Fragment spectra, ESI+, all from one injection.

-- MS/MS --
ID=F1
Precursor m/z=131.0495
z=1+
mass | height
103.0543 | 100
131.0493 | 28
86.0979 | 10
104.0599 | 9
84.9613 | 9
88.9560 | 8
The ion is C9H7O+. tR 1.2 min.
Assigned peaks: m/z 103.0543 C8H7+; m/z 131.0493 C9H7O+ precursor
Structure candidates for C9H8O2 [M+H-H2O]+, most likely first: Cinnamic acid, O=C(O)C=Cc1ccccc1: 30%; other: 70%

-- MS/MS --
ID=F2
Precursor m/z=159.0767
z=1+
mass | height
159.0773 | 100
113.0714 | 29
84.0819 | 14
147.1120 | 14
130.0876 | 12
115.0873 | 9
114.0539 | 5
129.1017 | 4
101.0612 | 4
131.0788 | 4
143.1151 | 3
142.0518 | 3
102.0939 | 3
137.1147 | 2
The ion is C6H11N2O3+. Likely class: Carboxylic acids and derivatives. tR 0.3 min.
Assigned peaks: m/z 84.0819 C5H10N+; m/z 113.0714 C5H9N2O+; m/z 115.0873 C5H11N2O+; m/z 159.0773 C6H11N2O3+ precursor

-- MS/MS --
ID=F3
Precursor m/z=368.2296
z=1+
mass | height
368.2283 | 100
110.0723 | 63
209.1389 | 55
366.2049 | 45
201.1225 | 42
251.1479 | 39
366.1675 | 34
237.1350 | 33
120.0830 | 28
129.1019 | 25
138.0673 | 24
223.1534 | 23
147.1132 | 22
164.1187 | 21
The ion is C17H30N5O4+. tR 1.8 min.
Assigned peaks: m/z 110.0723 C5H8N3+; m/z 129.1019 C6H13N2O+; m/z 138.0673 C6H8N3O+; m/z 147.1132 C6H15N2O2+; m/z 164.1187 C9H14N3+; m/z 237.1350 C11H17N4O2+; m/z 368.2283 C17H30N5O4+ precursor
Structure candidates for C17H29N5O4 [M+H]+, most likely first: CC(C)CC(N)C(=O)NC(Cc1cnc[nH]1)C(=O)NC(C(=O)O)C(C)C: 7%; CCC(C)C(NC(=O)C(N)Cc1cnc[nH]1)C(=O)NC(C(=O)O)C(C)C: 5%; CCC(C)C(N)C(=O)NC(Cc1cnc[nH]1)C(=O)NC(C(=O)O)C(C)C: 3%; other: 85%

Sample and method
Organism: Mus musculus
MS platform: maXis
Preparation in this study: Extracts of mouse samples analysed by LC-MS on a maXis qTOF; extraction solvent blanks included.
Model: MUP-uPA
Genotype: wild type
Dataset: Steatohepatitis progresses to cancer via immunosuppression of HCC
Tags: HCC, NAFLD, NASH
